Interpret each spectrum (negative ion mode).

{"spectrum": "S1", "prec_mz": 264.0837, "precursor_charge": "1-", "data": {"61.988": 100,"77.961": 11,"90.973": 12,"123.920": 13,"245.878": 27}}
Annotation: Ion formula C8H14N3O7-; adduct and structure open. Estimated probability 0.92. tR 6.4 min. CE 57.

{"spectrum": "S2", "prec_mz": 496.2686, "precursor_charge": "1-", "data": {"61.046": 1,"78.959": [100, "O3P-"],"96.969": [4, "H2O4P-"],"152.996": [57, "C3H6O5P-"],"154.918": 1,"171.005": 1,"255.233": [2, "C16H31O2-"],"409.236": [41, "C19H38O7P- (C3H5NO2 lost)"],"496.267": [13, "C22H43NO9P- precursor"]}}
Annotation: [M-H]- of LPS 16:0, C22H44NO9P; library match, given at the level the spectrum supports. Branching and the place of the chain on the backbone are not determined. Class: lysophosphatidylserine. tR 6.5 min. CE 57.

{"spectrum": "S3", "prec_mz": 192.0336, "precursor_charge": "1-", "data": {"61.988": 1,"71.014": [9, "C3H3O2- (C3H7NO2S lost)"],"105.001": 4,"114.032": 1,"114.056": [100, "C5H8NO2- (CH2O2S lost)"],"145.862": 3,"158.046": [5, "C6H8NO4- (H2S lost)"],"163.873": 2,"192.034": [11, "C6H10NO4S- precursor"]}}
Annotation: Ion formula C6H10NO4S-; adduct and structure open. Class: Carboxylic acids and derivatives. Estimated probability 1.00. tR 5.7 min. CE 57.

{"spectrum": "S4", "prec_mz": 760.5140, "precursor_charge": "1-", "data": {"78.959": [100, "O3P-"],"96.970": [6, "H2O4P-"],"152.996": [27, "C3H6O5P-"],"253.218": 13,"255.233": [11, "C16H31O2-"],"281.249": 4,"283.265": [36, "C18H35O2-"],"302.713": 4,"389.208": 4,"391.224": 7,"419.257": [15, "C21H40O6P-"],"437.266": [5, "C21H42O7P-"],"673.481": [58, "C37H70O8P- (C3H5NO2 lost)"],"760.510": [17, "C40H75NO10P- precursor"]}}
Annotation: Head-group and chain ions give phosphatidylserine: PS 16:1_18:0, C40H76NO10P, [M-H]-. Double-bond positions are not determined. tR 5.8 min. CE 57.

{"spectrum": "S5", "prec_mz": 274.0933, "precursor_charge": "1-", "data": {"58.030": [4, "C2H4NO-"],"71.014": [4, "C3H3O2-"],"89.024": [55, "C3H5O3- (C8H11NO4 lost)"],"100.040": [6, "C4H6NO2- (C7H10O5 lost)"],"115.986": 2,"142.051": [3, "C6H8NO3- (C5H8O4 lost)"],"161.952": 2,"274.093": [100, "C11H16NO7- precursor"]}}
Annotation: Ion C11H16NO7-, likely [M-H]- of C11H17NO7; structure open. Estimated probability 0.96. tR 6.2 min. CE 57.
Structure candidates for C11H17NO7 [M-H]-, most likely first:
- CC(O)=NC1C2OCC(O2)C(O)C1OC(C)C(=O)O, p=0.43
- CC(=O)NC1C2COC(O2)C(O)C1OC(C)C(=O)O, p=0.06
- other, p=0.51

{"spectrum": "S6", "prec_mz": 289.0863, "precursor_charge": "1-", "data": {"53.933": 6,"65.922": 7,"74.025": [44, "C2H4NO2-"],"97.041": [13, "C4H5N2O- (C7H12O4S lost)"],"100.004": [6, "C3H2NO3- (C8H15NO2S lost)"],"124.076": [7, "C7H10NO- (C4H7NO4S lost)"],"167.120": 11,"185.058": [8, "C7H9N2O4- (C4H8OS lost)"],"193.098": [13, "C10H13N2O2- (CH4O3S lost)"],"211.109": [55, "C10H15N2O3- (CH2O2S lost)"],"218.279": 9,"231.045": [7, "C8H11N2O4S- (C3H6O lost)"],"255.099": [100, "C11H15N2O5- (H2S lost)"],"289.086": [63, "C11H17N2O5S- precursor"]}}
Annotation: Ion C11H17N2O5S-, likely [M-H]- of C11H18N2O5S; structure open. Class: Carboxylic acids and derivatives. Estimated probability 0.97. tR 6.5 min. CE 57.
Structure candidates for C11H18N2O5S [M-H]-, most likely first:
- CC(=O)CCCC(=O)NC(CS)C(=O)NCC(=O)O, p=0.07
- CC(C=O)CCC(=O)NC(CS)C(=O)NCC(=O)O, p=0.04
- other, p=0.89

{"spectrum": "S7", "prec_mz": 522.2841, "precursor_charge": "1-", "data": {"78.959": [100, "O3P-"],"96.970": [7, "H2O4P-"],"104.927": 1,"152.957": 1,"152.975": 2,"152.996": [96, "C3H6O5P-"],"153.027": 1,"171.006": [2, "C3H8O6P-"],"298.076": 1,"317.181": 1,"319.018": 1,"435.251": [36, "C21H40O7P- (C3H5NO2 lost)"],"459.661": 1,"522.285": [11, "C24H45NO9P- precursor"]}}
Annotation: Lipid LPS 18:1 (C24H46NO9P, [M-H]-), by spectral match. Double-bond position and branching are not determined. Belongs to lysophosphatidylserine. tR 6.4 min. CE 57.

{"spectrum": "S8", "prec_mz": 535.1545, "precursor_charge": "1-", "data": {"92.026": [14, "C4H2N3-"],"108.020": [14, "C4H2N3O-"],"126.031": [7, "C4H4N3O2-"],"135.031": [100, "C5H3N4O-"],"220.009": [6, "C6H6NO8-"],"267.074": [97, "C10H11N4O5-"],"418.930": 6,"497.192": 8}}
Annotation: Ion formula C20H23N8O10-; adduct and structure open. Class: Purine nucleosides. Estimated probability 0.98. tR 6.3 min. CE 57.

{"spectrum": "S9", "prec_mz": 170.9968, "precursor_charge": "1-", "data": {"59.014": [6, "C2H3O2- (CH4O4S lost)"],"79.957": 5,"96.960": [100, "HO4S- (C3H6O2 lost)"],"126.881": 48,"170.997": [87, "C3H7O6S- precursor"]}}
Annotation: Ion formula C3H7O6S-; adduct and structure open. Class: Organic sulfuric acids and derivatives. Estimated probability 0.99. tR 6.3 min. CE 57.

{"spectrum": "S10", "prec_mz": 160.0615, "precursor_charge": "1-", "data": {"71.881": 5,"72.045": [12, "C3H6NO- (C3H4O3 lost)"],"88.040": [81, "C3H6NO2- (C3H4O2 lost)"],"98.061": [6, "C5H8NO- (CH2O3 lost)"],"116.072": [33, "C5H10NO2- (CO2 lost)"],"160.061": [100, "C6H10NO4- precursor"]}}
Annotation: Ion formula C6H10NO4-; adduct and structure open. Class: Carboxylic acids and derivatives. Estimated probability 1.00. tR 5.8 min. CE 57.

{"spectrum": "S11", "prec_mz": 189.0339, "precursor_charge": "1-", "data": {"70.030": [8, "C3H4NO- (C3H5NO2S lost)"],"74.025": [73, "C2H4NO2- (C4H5NOS lost)"],"93.046": 2,"95.025": 2,"96.033": [10, "C4H4N2O-•"],"97.041": 2,"99.056": [20, "C4H7N2O- (C2H2O2S lost)"],"100.954": 1,"109.040": 2,"111.056": [19, "C5H7N2O- (CH2O2S lost)"],"143.046": [70, "C5H7N2O3- (CH2S lost)"],"143.865": 2,"155.046": [100, "C6H7N2O3- (H2S lost)"],"189.034": [22, "C6H9N2O3S- precursor"]}}
Annotation: Ion formula C6H9N2O3S-; adduct and structure open. Class: Carboxylic acids and derivatives. Estimated probability 1.00. tR 5.4 min. CE 57.

{"spectrum": "S12", "prec_mz": 619.2892, "precursor_charge": "1-", "data": {"53.069": 1,"78.959": [54, "O3P-"],"96.969": [4, "H2O4P-"],"152.996": [38, "C3H6O5P-"],"154.818": 1,"223.001": [3, "C6H8O7P-"],"241.012": [10, "C6H10O8P-"],"303.233": [11, "C20H31O2-"],"315.049": [9, "C9H16O10P-"],"411.453": 1,"444.536": 1,"619.290": [100, "C29H48O12P- precursor"]}}
Annotation: Level 3: LPI 20:4 | C29H49O12P | [M-H]-. The chain is known only by its carbons and double bonds. tR 6.4 min. CE 57.

{"spectrum": "S13", "prec_mz": 157.0367, "precursor_charge": "1-", "data": {"59.025": 6,"71.025": [15, "C2H3N2O- (C2H2N2O2 lost)"],"97.004": [100, "C3HN2O2- (CH4N2O lost)"],"97.048": 4,"114.031": [74, "C3H4N3O2- (HNCO lost)"],"140.010": [4, "C4H2N3O3- (NH3 lost)"],"157.037": [6, "C4H5N4O3- precursor"]}}
Annotation: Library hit: Allantoin; C4H6N4O3; [M-H]-; N=C(O)NC1N=C(O)N=C1O. Alternative with the same formula: allantonin (NC(=O)Nc1[nH]c(=O)[nH]c1O). (Azoles). tR 5.7 min. CE 57.

{"spectrum": "S14", "prec_mz": 512.2997, "precursor_charge": "1-", "data": {"78.959": [32, "O3P-"],"136.985": 6,"164.846": 7,"173.141": 7,"204.916": 7,"227.201": [51, "C14H27O2-"],"430.279": 6,"452.277": [100, "C21H43NO7P- (C2H4O2 lost)"]}}
Annotation: Lipid: LPC 14:0 (C22H46NO7P, [M+HCOO]-). tR 5.5 min. CE 57.

{"spectrum": "S15", "prec_mz": 155.0462, "precursor_charge": "1-", "data": {"70.030": [100, "C3H4NO- (C3H3NO2 lost)"],"81.046": [8, "C4H5N2- (C2H2O3 lost)"],"81.112": 6,"87.008": [17, "C3H3O3- (C3H4N2 lost)"],"93.046": [17, "C5H5N2- (CH2O3 lost)"],"94.030": [16, "C5H4NO- (CH3NO2 lost)"],"96.033": [36, "C4H4N2O-•"],"109.041": [29, "C5H5N2O- (CH2O2 lost)"],"111.057": [54, "C5H7N2O- (CO2 lost)"],"155.047": [30, "C6H7N2O3- precursor"]}}
Annotation: Ion formula C6H7N2O3-; adduct and structure open. Estimated probability 1.00. tR 5.4 min. CE 57.

{"spectrum": "S16", "prec_mz": 497.1677, "precursor_charge": "1-", "data": {"59.053": 4,"70.102": 4,"79.957": 31,"93.035": [34, "C6H5O-"],"108.022": [56, "C6H4O2-•"],"171.984": [84, "C6H4O4S-•"],"172.991": [11, "C6H5O4S-"],"239.893": 4,"327.920": 4,"417.207": 5,"497.167": [100, "C24H33O7S2- precursor"]}}
Annotation: Ion C24H33O7S2-, likely [M-H]- of C24H34O7S2; structure open. Class: Benzene and substituted derivatives. Estimated probability 0.99. tR 5.3 min. CE 57.
Structure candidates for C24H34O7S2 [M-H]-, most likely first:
- 4-dodecyl-2-(4-sulfophenoxy)benzenesulfonic acid, CCCCCCCCCCCCc1ccc(S(=O)(=O)O)c(Oc2ccc(S(=O)(=O)O)cc2)c1, p=0.22
- 2-dodecyl-4-(4-sulfophenoxy)benzenesulfonic acid, CCCCCCCCCCCCc1cc(Oc2ccc(S(=O)(=O)O)cc2)ccc1S(=O)(=O)O, p=0.07
- 2-dodecyl-6-(4-sulfophenoxy)benzenesulfonic acid, CCCCCCCCCCCCc1cccc(Oc2ccc(S(=O)(=O)O)cc2)c1S(=O)(=O)O, p=0.07
- 2-dodecyl-3-(2-sulfophenoxy)benzenesulfonic acid, CCCCCCCCCCCCc1c(Oc2ccccc2S(=O)(=O)O)cccc1S(=O)(=O)O, p=0.05
- 5-dodecyl-2-(4-sulfophenoxy)benzenesulfonic acid, CCCCCCCCCCCCc1ccc(Oc2ccc(S(=O)(=O)O)cc2)c(S(=O)(=O)O)c1, p=0.04
- other, p=0.55

{"spectrum": "S17", "prec_mz": 379.0752, "precursor_charge": "1-", "data": {"74.025": [36, "C2H4NO2-"],"78.959": 7,"99.057": [5, "C4H7N2O-"],"111.056": [11, "C5H7N2O-"],"143.046": [31, "C5H7N2O3-"],"155.046": [41, "C6H7N2O3-"],"189.034": [100, "C6H9N2O3S- (C6H10N2O3S lost)"]}}
Annotation: Ion formula C12H19N4O6S2-; adduct and structure open. Class: Carboxylic acids and derivatives. Estimated probability 0.95. tR 5.4 min. CE 57.

{"spectrum": "S18", "prec_mz": 231.0444, "precursor_charge": "1-", "data": {"70.030": 3,"74.025": [69, "C2H4NO2- (C6H7NO2S lost)"],"82.030": [5, "C4H4NO- (C4H7NO3S lost)"],"84.045": [8, "C4H6NO- (C4H5NO3S lost)"],"100.004": [35, "C3H2NO3- (C5H9NOS lost)"],"109.041": 2,"123.056": [14, "C6H7N2O- (C2H4O3S lost)"],"153.067": [8, "C7H9N2O2- (CH2O2S lost)"],"167.046": [8, "C7H7N2O3- (CH4OS lost)"],"185.057": [100, "C7H9N2O4- (CH2S lost)"],"187.942": 2,"197.057": [11, "C8H9N2O4- (H2S lost)"],"217.004": 3,"231.044": [9, "C8H11N2O4S- precursor"]}}
Annotation: Ion C8H11N2O4S-, likely [M-H]- of C8H12N2O4S; structure open. Class: Carboxylic acids and derivatives. Estimated probability 0.98. tR 6.4 min. CE 57.
Structure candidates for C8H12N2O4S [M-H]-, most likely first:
- 2-[(3-acetyl-1,3-thiazolidine-4-carbonyl)amino]acetic acid, CC(=O)N1CSCC1C(=O)NCC(=O)O, p=0.34
- other, p=0.66

{"spectrum": "S19", "prec_mz": 150.0420, "precursor_charge": "1-", "data": {"54.929": 2,"66.010": 27,"107.036": [9, "C4H3N4- (HNCO lost)"],"108.020": [8, "C4H2N3O- (CH2N2 lost)"],"126.031": 16,"133.016": 100,"150.042": [55, "C5H4N5O- precursor"]}}
Annotation: [M-H]-, C5H5N5O, Nc1nc(=O)c2[nH]cnc2[nH]1, guanine [level 2]. Compound class: Imidazopyrimidines. tR 6.5 min. CE 57.

{"spectrum": "S20", "prec_mz": 593.2739, "precursor_charge": "1-", "data": {"65.919": 4,"78.959": [82, "O3P-"],"96.970": [8, "H2O4P-"],"152.995": [39, "C3H6O5P-"],"196.770": 3,"241.013": [11, "C6H10O8P-"],"277.218": [18, "C18H29O2-"],"315.050": [7, "C16H11O7-"],"358.917": 4,"410.417": 3,"466.870": 5,"515.758": 4,"593.274": [100, "C27H46O12P- precursor"]}}
Annotation: lysophosphatidylinositol; LPI 18:3; C27H47O12P; [M-H]-. Double-bond position and branching are not determined. tR 6.5 min. CE 57.

{"spectrum": "S21", "prec_mz": 277.1557, "precursor_charge": "1-", "data": {"54.961": 3,"129.103": [38, "C6H13N2O- (C9H8O2 lost)"],"135.044": [3, "C8H7O2- (C7H14N2O lost)"],"137.135": 3,"147.045": [9, "C9H7O2- (C6H14N2O lost)"],"164.072": [10, "C9H10NO2- (C6H11NO lost)"],"170.104": 3,"192.988": 4,"231.148": 3,"269.802": 3,"277.156": [100, "C15H21N2O3- precursor"]}}
Annotation: Ion formula C15H21N2O3-; adduct and structure open. Class: Carboxylic acids and derivatives. Estimated probability 1.00. tR 6.2 min. CE 57.

{"spectrum": "S22", "prec_mz": 241.1193, "precursor_charge": "1-", "data": {"58.893": 6,"73.095": 7,"82.030": [15, "C4H4NO- (C7H13NO3 lost)"],"150.915": 9,"197.130": [38, "C10H17N2O2- (CO2 lost)"],"241.119": [100, "C11H17N2O4- precursor"]}}
Annotation: Ion C11H17N2O4-, likely [M-H]- of C11H18N2O4; structure open. Estimated probability 0.91. tR 5.2 min. CE 57.
Structure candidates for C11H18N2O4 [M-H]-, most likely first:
- Pyroglutamylleucine, CC(C)CC(NC(=O)C1CCC(=O)N1)C(=O)O, p=0.36
- PyroglutamylIsoleucine, CCC(C)C(NC(=O)C1CCC(=O)N1)C(=O)O, p=0.05
- CC=C(NC(=O)C(NC=O)C(C)CC)C(=O)O (in silico), p=0.03
- other, p=0.56

{"spectrum": "S23", "prec_mz": 524.2996, "precursor_charge": "1-", "data": {"78.959": [100, "O3P-"],"96.970": 5,"150.980": 1,"152.996": [63, "C3H6O5P-"],"171.006": [1, "C3H8O6P-"],"283.264": [2, "C18H35O2-"],"437.267": [32, "C21H42O7P- (C3H5NO2 lost)"],"524.300": [9, "C24H47NO9P- precursor"]}}
Annotation: C24H48NO9P, seen as [M-H]-: LPS 18:0. Class: lysophosphatidylserine. tR 6.4 min. CE 57.

{"spectrum": "S24", "prec_mz": 201.0881, "precursor_charge": "1-", "data": {"58.030": [5, "C2H4NO- (C6H9NO3 lost)"],"84.045": 1,"87.056": 4,"88.040": [100, "C3H6NO2- (C5H7NO2 lost)"],"98.061": [4, "C5H8NO- (C3H5NO3 lost)"],"112.040": [9, "C5H6NO2- (C3H7NO2 lost)"],"115.088": [65, "C5H11N2O- (C3H2O3 lost)"],"157.098": [5, "C7H13N2O2- (CO2 lost)"],"159.077": [9, "C6H11N2O3- (C2H2O lost)"],"182.207": 1,"201.088": [58, "C8H13N2O4- precursor"]}}
Annotation: Ion formula C8H13N2O4-; adduct and structure open. Class: Carboxylic acids and derivatives. Estimated probability 0.95. tR 6.5 min. CE 57.

{"spectrum": "S25", "prec_mz": 452.2785, "precursor_charge": "1-", "data": {"75.050": 4,"78.959": [51, "O3P-"],"83.992": 4,"104.917": 5,"196.038": [11, "C5H11NO5P-"],"255.233": [100, "C16H31O2- (C5H12NO5P lost)"],"393.028": 5,"452.277": [60, "C21H43NO7P- precursor"]}}
Annotation: LPE 16:0, C21H44NO7P, [M-H]-; lysophosphatidylethanolamine by its class-specific fragments. The spectrum gives chain length, not branching or attachment site. tR 5.8 min. CE 57.

{"spectrum": "S26", "prec_mz": 526.3517, "precursor_charge": "1-", "data": {"78.959": [100, "O3P-"],"101.967": 2,"124.127": 2,"168.043": [10, "C4H11NO4P-"],"186.025": 2,"217.271": 6,"231.755": 2,"236.237": 2,"267.897": 2,"377.245": 6,"454.308": 2,"466.331": [100, "C23H49NO6P- (C2H4O2 lost)"]}}
Annotation: Ion formula C25H53NO8P-; adduct and structure open. Class: Glycerophospholipids. Estimated probability 0.98. tR 5.4 min. CE 57.

{"spectrum": "S27", "prec_mz": 185.0566, "precursor_charge": "1-", "data": {"57.034": 2,"70.030": 2,"71.025": 2,"74.025": [100, "C2H4NO2- (C5H5NO2 lost)"],"82.030": [6, "C4H4NO- (C3H5NO3 lost)"],"83.025": 2,"84.045": [14, "C4H6NO- (C3H3NO3 lost)"],"96.045": 2,"98.024": 1,"100.004": [54, "C3H2NO3- (C4H7NO lost)"],"123.056": [10, "C6H7N2O- (CH2O3 lost)"],"141.065": 1,"167.045": 4,"185.057": [7, "C7H9N2O4- precursor"]}}
Annotation: Ion formula C7H9N2O4-; adduct and structure open. Class: Carboxylic acids and derivatives. Possibly formed in the source. Estimated probability 1.00. tR 6.5 min. CE 57.

{"spectrum": "S28", "prec_mz": 595.2892, "precursor_charge": "1-", "data": {"65.999": 3,"78.959": [65, "O3P-"],"95.048": 3,"96.970": [6, "H2O4P-"],"152.996": [42, "C3H6O5P-"],"241.012": [11, "C6H10O8P-"],"279.233": [19, "C18H31O2-"],"315.048": [6, "C9H16O10P-"],"595.289": [100, "C27H48O12P- precursor"]}}
Annotation: Level 3: LPI 18:2 | C27H49O12P | [M-H]-. tR 6.5 min. CE 57.

{"spectrum": "S29", "prec_mz": 569.2734, "precursor_charge": "1-", "data": {"78.959": [59, "O3P-"],"96.970": [7, "H2O4P-"],"152.996": [40, "C3H6O5P-"],"182.128": 2,"196.849": 2,"202.971": 2,"223.001": [4, "C6H8O7P-"],"241.012": [8, "C6H10O8P-"],"253.217": [28, "C16H29O2-"],"315.049": [7, "C9H16O10P-"],"392.356": 2,"569.273": [100, "C25H46O12P- precursor"]}}
Annotation: [M-H]- of LPI 16:1, C25H47O12P (rule-based lipid annotation). tR 6.6 min. CE 57.

{"spectrum": "S30", "prec_mz": 161.0454, "precursor_charge": "1-", "data": {"57.034": [96, "C3H5O- (C3H4O4 lost)"],"59.014": [25, "C2H3O2- (C4H6O3 lost)"],"99.045": [100, "C5H7O2- (CH2O3 lost)"],"101.024": [24, "C4H5O3- (C2H4O2 lost)"],"161.045": [24, "C6H9O5- precursor"]}}
Annotation: Ion formula C6H9O5-; adduct and structure open. Class: Fatty Acyls. Estimated probability 1.00. tR 6.2 min. CE 57.

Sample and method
Organism or sample type: Homo sapiens; Rickettsia parkeri
MS platform: Thermo Q Exactive HF hybrid Orbitrap
Time: 4 days
Strain: A549
Material: A549 cells
Treatment: Rickettsia parkeri infection
This injection: genotype: Rickettsia parkeri & human
Dataset: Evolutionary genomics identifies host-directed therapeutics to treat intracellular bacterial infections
